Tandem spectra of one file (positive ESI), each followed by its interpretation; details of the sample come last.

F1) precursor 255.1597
219.1389 100 C14H19O2+ (2 H2O lost)
201.1283 62 C14H17O+ (3 H2O lost)
159.1175 51 C12H15+ (C2H8O4 lost)
173.1332 50 C13H17+ (CH6O4 lost)
99.0449 49 C5H7O2+
95.0863 48 C7H11+
123.0811 46 C8H11O+
237.1494 45 C14H21O3+ (H2O lost)
81.0708 41 C6H9+
121.1018 40 C9H13+
179.1076 39 C11H15O2+ (C3H8O2 lost)
191.1441 36 C13H19O+ (CH2O2 + H2O lost)
109.1019 35 C8H13+
97.0656 33 C6H9O+
137.0966 30 C9H13O+
121.0654 29 C8H9O+
107.0863 25 C8H11+
209.1547 25 C13H21O2+ (CH2O2 lost)
93.0708 24 C7H9+
135.1174 22 C10H15+
177.1284 21 C12H17O+ (C2H6O3 lost)
99.0812 21 C6H11O+
69.0709 18 C5H9+
111.0812 18 C7H11O+
109.0654 17 C7H9O+
105.0706 17 C8H9+
119.0862 17 C9H11+
139.0759 17 C8H11O2+
127.0760 16 C7H11O2+
131.0860 16 C10H11+
183.1175 16 C14H15+ (H8O4 lost)
83.0864 16 C6H11+
149.1328 14 C11H17+
67.0552 14 C5H7+
123.1173 14 C9H15+
125.0965 13 C8H13O+
Annotation?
C14H23O4+; most likely C14H22O4 as [M+H]+. No structure assigned. Confidence 0.78. Retention time: 17.6 min.

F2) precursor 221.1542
147.1174 100 C11H15+ (C3H6O2 lost)
221.1543 98 C14H21O2+ precursor
175.1489 94 C13H19+ (CH2O2 lost)
133.1018 74 C10H13+ (C4H8O2 lost)
119.0862 68 C9H11+
193.1595 65 C13H21O+ (CO lost)
107.0863 65 C8H11+
161.1331 64 C12H17+ (C2H4O2 lost)
137.0966 62 C9H13O+ (C5H8O lost)
111.0811 57 C7H11O+
105.0707 56 C8H9+
203.1440 54 C14H19O+ (H2O lost)
109.1018 52 C8H13+
57.0709 50 C4H9+
165.0916 48 C10H13O2+ (C4H8 lost)
121.1017 43 C9H13+
95.0864 43 C7H11+
161.0968 40 C11H13O+ (C3H8O lost)
123.0811 39 C8H11O+ (C6H10O lost)
93.0706 36 C7H9+
81.0708 33 C6H9+
121.0653 30 C8H9O+
185.1333 26 C14H17+ (2 H2O lost)
163.1123 25 C11H15O+ (C3H6O lost)
83.0865 23 C6H11+
153.0913 23 C9H13O2+ (C5H8 lost)
69.0709 22 C5H9+
87.0449 20 C4H7O2+
91.0549 20 C7H7+
79.0551 19 C6H7+
175.1128 18 C12H15O+ (C2H6O lost)
135.1176 18 C10H15+ (C4H6O2 lost)
203.1805 17
147.0812 16 C10H11O+ (C4H10O lost)
67.0552 16 C5H7+
109.0655 15 C7H9O+
What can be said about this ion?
The ion is C14H21O2+. Confidence 1.00. Retention time: 17.6 min.

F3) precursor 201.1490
57.0710 100 C4H9+
81.0708 61 C6H9+
95.0863 55 C7H11+
123.1175 49 C9H15+ (C2H6O3 lost)
201.1491 41 C11H21O3+ precursor
109.1018 36 C8H13+ (C3H8O3 lost)
127.1125 35 C8H15O+ (C3H6O2 lost)
137.1333 34 C10H17+ (CH2O2 + H2O lost)
71.0864 22 C5H11+
67.0552 22 C5H7+
101.0603 22 C5H9O2+
57.0346 20 C3H5O+
141.1279 20 C9H17O+ (C2H4O2 lost)
89.0606 19
69.0710 19 C5H9+
145.1228 18 C8H17O2+ (C3H4O lost)
137.0967 17 C9H13O+ (C2H8O2 lost)
55.0552 16 C4H7+
147.1173 15 C11H15+ (3 H2O lost)
111.0449 15
155.9748 14
83.0863 13 C6H11+
85.0654 13 C5H9O+
165.0917 13
145.1018 13
108.0453 13
123.0811 12 C8H11O+ (C3H10O2 lost)
119.0861 11 C9H11+ (C2H10O3 lost)
71.0502 11 C4H7O+
107.0863 11 C8H11+ (C3H10O3 lost)
159.1176 11
165.1283 11 C11H17O+ (2 H2O lost)
97.0657 10 C6H9O+
105.0707 10 C8H9+ (C3H12O3 lost)
113.0603 10 C6H9O2+ (C5H12O lost)
85.1020 9 C6H13+
Annotation?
The ion is C11H21O3+. Confidence 1.00. Retention time: 17.6 min.

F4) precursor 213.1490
149.1331 100 C11H17+ (CH2O2 + H2O lost)
135.1174 77 C10H15+ (C2H6O3 lost)
81.0707 67 C6H9+
195.1389 63 C12H19O2+ (H2O lost)
107.0862 63 C8H11+
95.0863 58 C7H11+
121.1018 57 C9H13+ (C3H8O3 lost)
93.0706 56 C7H9+
109.1019 52 C8H13+
83.0864 51 C6H11+
111.0812 48 C7H11O+
69.0708 47 C5H9+
177.1282 35 C12H17O+ (2 H2O lost)
97.1021 34 C7H13+
97.0657 34 C6H9O+
67.0553 31 C5H7+
137.0966 30 C9H13O+ (C3H8O2 lost)
153.1281 28 C10H17O+ (C2H4O2 lost)
153.0916 28 C9H13O2+ (C3H8O lost)
159.1176 27 C12H15+ (3 H2O lost)
85.0657 24 C5H9O+
57.0709 24 C4H9+
167.1441 20 C11H19O+ (CH2O2 lost)
177.1651 20
109.0654 20 C7H9O+
99.0812 19 C6H11O+
123.1176 19 C9H15+ (C3H6O3 lost)
139.0760 19 C8H11O2+ (C4H10O lost)
139.1122 19 C9H15O+ (C3H6O2 lost)
71.0500 19 C4H7O+
115.0758 17 C6H11O2+ (C6H10O lost)
125.0963 17 C8H13O+ (C4H8O2 lost)
133.1017 17 C10H13+ (C2H8O3 lost)
79.0552 16 C6H7+
135.0812 16 C9H11O+ (C3H10O2 lost)
55.0552 16 C4H7+
Best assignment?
The ion is C12H21O3+. Confidence 1.00. Retention time: 17.6 min.

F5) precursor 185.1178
149.0966 100 C10H13O+ (2 H2O lost)
121.1018 96 C9H13+ (CH2O2 + H2O lost)
117.9804 88
149.1329 81
123.1175 78 C9H15+ (CH2O3 lost)
167.1073 73 C10H15O2+ (H2O lost)
69.0709 65 C5H9+
107.0862 59 C8H11+ (C2H6O3 lost)
93.0707 58 C7H9+ (C3H8O3 lost)
167.1438 54
83.0864 51 C6H11+
131.0862 50 C10H11+ (3 H2O lost)
109.1018 46 C8H13+ (C2H4O3 lost)
139.1123 38 C9H15O+ (CH2O2 lost)
81.0708 38 C6H9+
85.0656 37 C5H9O+
97.0291 35 C5H5O2+ (C5H12O lost)
114.9568 32
97.0655 32 C6H9O+ (C4H8O2 lost)
95.0863 31 C7H11+ (C3H6O3 lost)
185.1170 30 C10H17O3+ precursor
161.9702 27
71.0501 25 C4H7O+
121.0655 24 C8H9O+ (C2H8O2 lost)
57.0710 24 C4H9+
97.1020 23 C7H13+ (C3H4O3 lost)
55.0552 23 C4H7+
111.0446 23 C6H7O2+ (C4H10O lost)
111.0811 23 C7H11O+ (C3H6O2 lost)
125.0965 22 C8H13O+ (C2H4O2 lost)
113.0604 22 C6H9O2+ (C4H8O lost)
116.9725 21
143.9598 21
115.9647 20
125.0602 20 C7H9O2+ (C3H8O lost)
79.0551 18 C6H7+
Annotation?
C10H17O3+; most likely C10H16O3 as [M+H]+. No structure assigned. Confidence 0.91. Retention time: 17.6 min.

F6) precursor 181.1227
123.0810 100 C8H11O+ (C3H6O lost)
181.1228 46 C11H17O2+ precursor
121.1018 39 C9H13+ (C2H4O2 lost)
85.0293 27 C4H5O2+ (C7H12 lost)
107.0863 20 C8H11+ (C3H6O2 lost)
97.1019 19 C7H13+ (C4H4O2 lost)
163.1487 16
93.0706 13 C7H9+ (C4H8O2 lost)
135.1172 13 C10H15+ (CH2O2 lost)
95.0863 12 C7H11+ (C4H6O2 lost)
109.1020 12 C8H13+ (C3H4O2 lost)
135.0808 11 C9H11O+ (C2H6O lost)
139.0756 11 C8H11O2+ (C3H6 lost)
81.0706 11 C6H9+
163.1124 10 C11H15O+ (H2O lost)
139.1123 10 C9H15O+ (C2H2O lost)
69.0708 9 C5H9+
123.1174 8 C9H15+ (C2H2O2 lost)
123.0439 8 C7H7O2+ (C4H10 lost)
83.0862 7 C6H11+ (C5H6O2 lost)
121.0656 7 C8H9O+ (C3H8O lost)
163.0760 7
125.0600 6 C7H9O2+ (C4H8 lost)
145.1015 6 C11H13+ (2 H2O lost)
97.0654 5 C6H9O+ (C5H8O lost)
69.0342 5 C4H5O+
79.0551 5 C6H7+
55.0551 4 C4H7+
111.0809 4 C7H11O+ (C4H6O lost)
67.0552 4 C5H7+
91.0552 4
125.0963 4
95.0499 3
153.1109 2
119.0865 2
83.0499 2
What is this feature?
The ion is C11H17O2+. Confidence 1.00. Retention time: 17.6 min.

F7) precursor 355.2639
355.2645 100 C24H35O2+ precursor
159.1174 44 C12H15+
161.1330 23 C12H17+
95.0863 22 C7H11+
147.1174 22 C11H15+
337.2541 21 C24H33O+ (H2O lost)
145.1017 20 C11H13+
107.0862 20 C8H11+
81.0707 20 C6H9+
173.1331 18 C13H17+
133.1018 18 C10H13+
121.1017 18 C9H13+
123.1174 17 C9H15+
109.1018 17 C8H13+
135.1173 17 C10H15+
213.1646 16 C16H21+
105.0705 16 C8H9+
199.1489 15 C15H19+
119.0861 13 C9H11+
175.1487 12 C13H19+
93.0706 12 C7H9+
185.1331 11 C14H17+
111.0811 11 C7H11O+
153.0915 10 C9H13O2+
123.0811 10 C8H11O+
131.0860 10 C10H11+
149.1330 10 C11H17+
319.2406 9
227.1798 9 C17H23+
193.1233 9 C12H17O2+
241.1958 8 C18H25+
99.0448 8 C5H7O2+
187.1489 8 C14H19+
181.1228 7 C11H17O2+
255.2116 7 C19H27+
207.1385 7 C13H19O2+
Which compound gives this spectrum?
The ion is C24H35O2+. May be an in-source fragment. Confidence 1.00. Retention time: 17.6 min.

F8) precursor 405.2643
369.2436 100 C24H33O3+ (2 H2O lost)
351.2330 73 C24H31O2+ (3 H2O lost)
405.2652 48 C24H37O5+ precursor
243.1389 29 C16H19O2+
333.2225 23 C24H29O+ (H8O4 lost)
323.2380 22 C23H31O+ (CH6O4 lost)
387.2550 16 C24H35O4+ (H2O lost)
305.2272 11 C23H29+
229.1598 10 C16H21O+
95.0863 7 C7H11+
109.1020 7 C8H13+
209.1339 7 C16H17+
119.0861 7 C9H11+
107.0862 7 C8H11+
121.1019 6 C9H13+
147.1176 6 C11H15+
227.1433 6
269.1543 6
341.2477 6
133.1020 5 C10H13+
370.2467 5
197.1331 5 C15H17+
97.0655 5 C6H9O+
125.0967 5 C8H13O+
81.0709 5 C6H9+
99.0448 5 C5H7O2+
145.1017 5 C11H13+
123.0811 5 C8H11O+
293.1902 5
223.1502 5
159.1169 5 C12H15+
299.2025 4 C20H27O2+
175.1131 4 C12H15O+
171.1181 4 C13H15+
93.0708 4 C7H9+
105.0710 4
What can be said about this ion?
C24H37O5+; most likely C24H36O5 as [M+H]+. No structure assigned. Likely class: Steroids and steroid derivatives. Confidence 0.83. Retention time: 17.6 min.
Candidates for C24H36O5 [M+H]+, with the chance of each: 12alpha-hydroxy-3,7-diketocholanic acid, CC(CCC(=O)O)C1CCC2C3C(=O)CC4CC(=O)CCC4(C)C3CC(O)C12C (0.15); 3alpha,12alpha-Dihydroxy-6-oxo-5beta-chol-7-en-24-oic Acid, CC(CCC(=O)O)C1CCC2C3=CC(=O)C4CC(O)CCC4(C)C3CC(O)C21C (0.09); 6,7-diketolithocholic acid, CC(CCC(=O)O)C1CCC2C3C(=O)C(=O)C4CC(O)CCC4(C)C3CCC12C (0.04); 3alpha-Hydroxy-1,7-dioxo-5beta-cholan-24-oic Acid, CC(CCC(=O)O)C1CCC2C3C(=O)CC4CC(O)CC(=O)C4(C)C3CCC12C (0.04); 2beta,3beta-Dihydroxy-6-oxo-5alpha-chol-7-en-24-oic acid, CC(CCC(=O)O)C1CCC2C3=CC(=O)C4CC(O)C(O)CC4(C)C3CCC21C (0.03); none of these (0.65)

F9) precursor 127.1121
109.1018 100 C8H13+ (H2O lost)
81.0708 39 C6H9+ (C2H6O lost)
67.0552 28 C5H7+ (C3H8O lost)
69.0708 25 C5H9+ (C3H6O lost)
109.0653 15
85.0656 12 C5H9O+ (C3H6 lost)
71.0501 12 C4H7O+ (C4H8 lost)
57.0709 9 C4H9+ (C4H6O lost)
57.0345 8 C3H5O+ (C5H10 lost)
127.1122 8 C8H15O+ precursor
79.0550 6 C6H7+ (C2H8O lost)
83.0499 5 C5H7O+ (C3H8 lost)
55.0554 4
109.0290 4
99.0810 3
83.0863 3
87.0449 3
81.0343 2
85.0292 2
110.1053 2
71.0864 2
69.0344 2
99.0447 2
Annotation?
The ion is C8H15O+. Confidence 1.00. Retention time: 17.6 min.

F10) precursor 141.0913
95.0863 100 C7H11+ (CH2O2 lost)
81.0708 72 C6H9+ (C2H4O2 lost)
67.0553 39 C5H7+ (C3H6O2 lost)
141.0917 31 C8H13O2+ precursor
123.0811 31 C8H11O+ (H2O lost)
123.1174 30
99.0812 25 C6H11O+ (C2H2O lost)
83.0865 21 C6H11+ (C2H2O2 lost)
95.0499 18 C6H7O+ (C2H6O lost)
57.0346 17 C3H5O+ (C5H8O lost)
97.0655 16 C6H9O+ (C2H4O lost)
71.0501 16 C4H7O+ (C4H6O lost)
57.0709 15 C4H9+ (C4H4O2 lost)
55.0553 15 C4H7+ (C4H6O2 lost)
85.0294 11 C4H5O2+ (C4H8 lost)
79.0550 10 C6H7+ (C2H6O2 lost)
99.0448 10 C5H7O2+ (C3H6 lost)
123.0451 9
71.0865 9 C5H11+ (C3H2O2 lost)
83.0500 8 C5H7O+ (C3H6O lost)
113.0971 7 C7H13O+ (CO lost)
99.0563 7
113.9647 6
126.9729 6
85.0660 5 C5H9O+ (C3H4O lost)
93.0710 5 C7H9+ (CH4O2 lost)
116.9731 5
81.0346 4 C5H5O+ (C3H8O lost)
123.0086 4
97.1025 4 C7H13+ (CO2 lost)
69.0708 4
113.0606 2
67.9361 2
118.9686 2
59.0502 2
96.0900 2
Which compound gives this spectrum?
The ion is C8H13O2+. Confidence 1.00. Retention time: 17.6 min.

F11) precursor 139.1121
139.1123 100 C9H15O+ precursor
93.0707 85 C7H9+ (C2H6O lost)
95.0499 76 C6H7O+ (C3H8 lost)
121.1018 56 C9H13+ (H2O lost)
69.0709 50 C5H9+ (C4H6O lost)
121.0655 49
97.0656 44 C6H9O+ (C3H6 lost)
83.0500 38 C5H7O+ (C4H8 lost)
121.0291 38
95.0863 37 C7H11+ (C2H4O lost)
83.0864 36 C6H11+ (C3H4O lost)
55.0553 30 C4H7+ (C5H8O lost)
121.0403 28
81.0707 23 C6H9+ (C3H6O lost)
79.0553 19 C6H7+ (C3H8O lost)
91.0552 17 C7H7+ (C2H8O lost)
111.0447 16
84.9605 15
111.0812 14 C7H11O+ (C2H4 lost)
69.0345 14 C4H5O+ (C5H10 lost)
105.0454 11
103.0549 9
67.0551 8 C5H7+ (C4H8O lost)
97.1021 8 C7H13+ (C2H2O lost)
77.0394 7 C6H5+ (C3H10O lost)
116.9726 7
97.0293 7
53.0396 7 C4H5+ (C5H10O lost)
57.0709 6 C4H9+ (C5H6O lost)
55.0188 6 C3H3O+ (C6H12 lost)
57.0344 5 C3H5O+ (C6H10 lost)
122.0482 3
105.0707 3
65.0395 3
81.0346 3
56.9657 2
Annotation?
The ion is C9H15O+. Confidence 1.00. Retention time: 17.6 min.

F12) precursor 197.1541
95.0863 100 C7H11+
109.1019 73 C8H13+ (C4H8O2 lost)
69.0709 49 C5H9+
81.0708 38 C6H9+
151.1488 35 C11H19+ (CH2O2 lost)
137.0968 22 C9H13O+ (C3H8O lost)
137.0605 19
123.0811 18 C8H11O+ (C4H10O lost)
121.1018 18 C9H13+ (C3H8O2 lost)
161.1331 16 C12H17+ (2 H2O lost)
73.0658 16 C4H9O+
83.0865 16 C6H11+
179.1074 14
67.0552 14 C5H7+
119.0862 14 C9H11+ (C3H10O2 lost)
139.0759 12 C8H11O2+ (C4H10 lost)
111.1176 12 C8H15+ (C4H6O2 lost)
133.1016 12 C10H13+ (C2H8O2 lost)
55.0553 11 C4H7+
123.1174 10 C9H15+ (C3H6O2 lost)
137.1329 10 C10H17+ (C2H4O2 lost)
179.1436 10 C12H19O+ (H2O lost)
197.1540 9 C12H21O2+ precursor
151.1126 9 C10H15O+ (C2H6O lost)
97.0656 9 C6H9O+
135.1173 9 C10H15+ (C2H6O2 lost)
105.0707 9 C8H9+ (C4H12O2 lost)
57.0709 8 C4H9+
85.0656 8 C5H9O+
107.0862 8 C8H11+ (C4H10O2 lost)
139.1123 8 C9H15O+ (C3H6O lost)
93.0709 7 C7H9+
71.0501 7 C4H7O+
97.1021 7 C7H13+
161.0970 6
141.0914 5 C8H13O2+ (C4H8 lost)
What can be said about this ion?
The ion is C12H21O2+. Confidence 1.00. Retention time: 17.6 min.

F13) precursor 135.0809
107.0499 100 C7H7O+ (C2H4 lost)
73.0657 65
107.0862 41 C8H11+ (CO lost)
135.0810 40 C9H11O+ precursor
95.0499 37 C6H7O+ (C3H4 lost)
79.0552 24 C6H7+ (C3H4O lost)
93.0707 18 C7H9+ (C2H2O lost)
89.0605 13
59.0502 12 C3H7O+ (C6H4 lost)
105.0454 11
91.0550 11 C7H7+ (C2H4O lost)
77.0394 6 C6H5+ (C3H6O lost)
73.0294 6
53.0396 5 C4H5+ (C5H6O lost)
105.0707 4
57.0345 3
117.0705 3
117.0913 3
109.0657 1
108.0530 1
81.0708 1
67.0552 1
115.0550 1
55.0552 1
117.9463 1
Which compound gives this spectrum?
The ion is C9H11O+. Confidence 1.00. Retention time: 17.6 min.

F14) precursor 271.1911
113.0604 100 C6H9O2+
109.1019 91 C8H13+
149.1331 86 C11H17+
169.0868 70 C9H13O3+
197.0819 65
97.0656 63 C6H9O+
95.0863 59 C7H11+
153.0917 53 C9H13O2+
123.0811 51 C8H11O+
235.1699 50 C15H23O2+ (2 H2O lost)
189.1644 49 C14H21+ (CH6O4 lost)
99.0449 46 C5H7O2+
121.1018 45 C9H13+
69.0708 45 C5H9+
139.0759 41 C8H11O2+
57.0710 39 C4H9+
107.0864 36 C8H11+
83.0864 35 C6H11+
133.1016 33 C10H13+
125.0966 33 C8H13O+
137.0966 32 C9H13O+
119.0861 32 C9H11+
81.0708 31 C6H9+
111.0811 27 C7H11O+
115.0760 26 C6H11O2+
123.1175 24 C9H15+
97.1020 23 C7H13+
147.1174 22 C11H15+
67.0552 22 C5H7+
135.0809 22 C9H11O+
111.1174 21 C8H15+
217.1591 21 C15H21O+ (3 H2O lost)
139.1121 21 C9H15O+
193.1230 20 C12H17O2+ (C3H10O2 lost)
93.0708 20 C7H9+
253.1791 19
Annotation?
C15H27O4+; most likely C15H26O4 as [M+H]+. No structure assigned. Confidence 0.87. Retention time: 17.7 min.

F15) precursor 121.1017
93.0707 100 C7H9+ (C2H4 lost)
84.9605 60
121.1018 43 C9H13+ precursor
91.0549 35 C7H7+ (C2H6 lost)
95.0499 33
105.0706 21 C8H9+ (CH4 lost)
79.0552 18 C6H7+ (C3H6 lost)
103.0548 13
105.0451 11
59.0502 8
102.9710 8
53.0396 6 C4H5+ (C5H8 lost)
67.0551 6 C5H7+ (C4H6 lost)
77.0395 5 C6H5+ (C3H8 lost)
89.0027 5
104.0714 3
94.0656 3
65.0396 2
56.0506 2
94.0742 2
81.0349 1
56.9658 1
81.9389 1
80.1151 1
74.8889 1
Identity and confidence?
The ion is C9H13+. Confidence 1.00. Retention time: 17.7 min.
Candidates for C9H14O [M+H-H2O]+, with the chance of each: 2-methylocta-3,5,7-trien-2-ol, C=CC=CC=CC(C)(C)O (0.06); nona-3,5,7-trien-2-ol, CC=CC=CC=CC(C)O (0.06); 2,6-dimethylhept-5-en-3-yn-2-ol, CC(C)=CC#CC(C)(C)O (0.04); none of these (0.84)

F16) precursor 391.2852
355.2637 100 C24H35O2+ (2 H2O lost)
159.1172 49 C12H15+
337.2536 26 C24H33O+ (3 H2O lost)
161.1328 18 C12H17+
105.0705 17 C8H9+
373.2747 16 C24H37O3+ (H2O lost)
133.1016 15 C10H13+
147.1172 14 C11H15+
145.1016 14 C11H13+
173.1330 14 C13H17+
81.0707 13 C6H9+
199.1488 12 C15H19+
213.1644 11 C16H21+
319.2431 11 C24H31+ (H8O4 lost)
95.0862 10 C7H11+
135.1172 9 C10H15+
107.0861 9 C8H11+
131.0860 8 C10H11+
121.1017 8 C9H13+
109.1018 8 C8H13+
185.1331 7 C14H17+
149.1329 7 C11H17+
195.1385 6 C12H19O2+
175.1486 6 C13H19+
119.0860 6 C9H11+
193.1230 6 C12H17O2+
207.1385 6 C13H19O2+
149.0237 6 C8H5O3+
227.1798 5 C17H23+
181.1228 5 C11H17O2+
93.0706 5 C7H9+
187.1488 5 C14H19+
177.1279 5 C12H17O+
241.1955 5 C18H25+
101.0603 5 C5H9O2+
255.2112 5 C19H27+
What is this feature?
C24H39O4+; most likely C24H38O4 as [M+H]+. No structure assigned. Likely class: Steroids and steroid derivatives. Confidence 0.81. Retention time: 17.7 min.
Candidates for C24H38O4 [M+H]+, with the chance of each: CC(CCC(=O)O)C1CCC2C3CC(=O)C4CC(O)CCC4(C)C3CCC12C (0.09); 3beta,7beta-Dihydroxychol-5-en-24-oic Acid, CC(CCC(=O)O)C1CCC2C3C(O)C=C4CC(O)CCC4(C)C3CCC12C (0.05); none of these (0.86)

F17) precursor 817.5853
355.2640 100 C24H35O2+
373.2750 26 C24H37O3+
337.2538 21 C24H33O+
159.1174 18 C12H15+
161.1331 8 C12H17+
319.2433 7 C24H31+
173.1332 6 C13H17+
147.1174 6 C11H15+
145.1018 5 C11H13+
199.1490 5 C15H19+
105.0706 5 C8H9+
213.1646 4 C16H21+
133.1017 4
81.0708 4
207.1387 4
175.1488 3
135.1175 3
149.1330 3
193.1232 3
195.1387 3
343.2645 3
131.0861 3
95.0863 3
255.2115 3
181.1228 3
109.1019 3
241.1958 3
247.1703 3
185.1333 3
356.2677 2
354.2524 2
227.1803 2
121.1018 2
187.1490 2
353.2491 2
165.1281 2
Identity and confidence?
The ion is C48H81O10+. Confidence 1.00. Retention time: 17.7 min.
Candidates for C24H40O5 [2M+H]+, with the chance of each: Muricholic acid, CC(CCC(=O)O)C1CCC2C3C(O)C(O)C4CC(O)CCC4(C)C3CCC12C (0.30); none of these (0.70)

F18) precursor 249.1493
231.1387 100 C15H19O2+ (H2O lost)
161.0967 25 C11H13O+ (C4H8O2 lost)
249.1489 20 C15H21O3+ precursor
151.0760 19 C9H11O2+ (C6H10O lost)
105.0706 14 C8H9+
97.1020 13 C7H13+
203.1440 13 C14H19O+ (CH2O2 lost)
93.0706 10 C7H9+
79.0551 9 C6H7+
137.0603 8 C8H9O2+
107.0862 8 C8H11+
107.0498 8 C7H7O+
119.0861 7 C9H11+
95.0864 6 C7H11+
147.1175 6 C11H15+
133.1017 6 C10H13+
185.1331 5 C14H17+ (CH2O2 + H2O lost)
81.0708 5 C6H9+
123.0811 5 C8H11O+
147.0809 5 C10H11O+
121.1020 5 C9H13+
175.1485 5 C13H19+ (C2H2O3 lost)
109.1019 5 C8H13+
91.0548 4
189.1649 3
69.0709 3
135.1175 3
145.1017 3
175.1124 3
121.0655 3
57.0705 3
231.1761 3
161.1331 3
133.0659 3
55.0552 3
189.1287 3
What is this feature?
The ion is C15H21O3+. Confidence 1.00. Retention time: 17.7 min.

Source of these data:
Source given for the study: C57BL/6
MS platform: Q-Exactive
Study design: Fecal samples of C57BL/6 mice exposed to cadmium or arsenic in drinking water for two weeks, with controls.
Method: nanoLC Q-Exactive positive DDA
Data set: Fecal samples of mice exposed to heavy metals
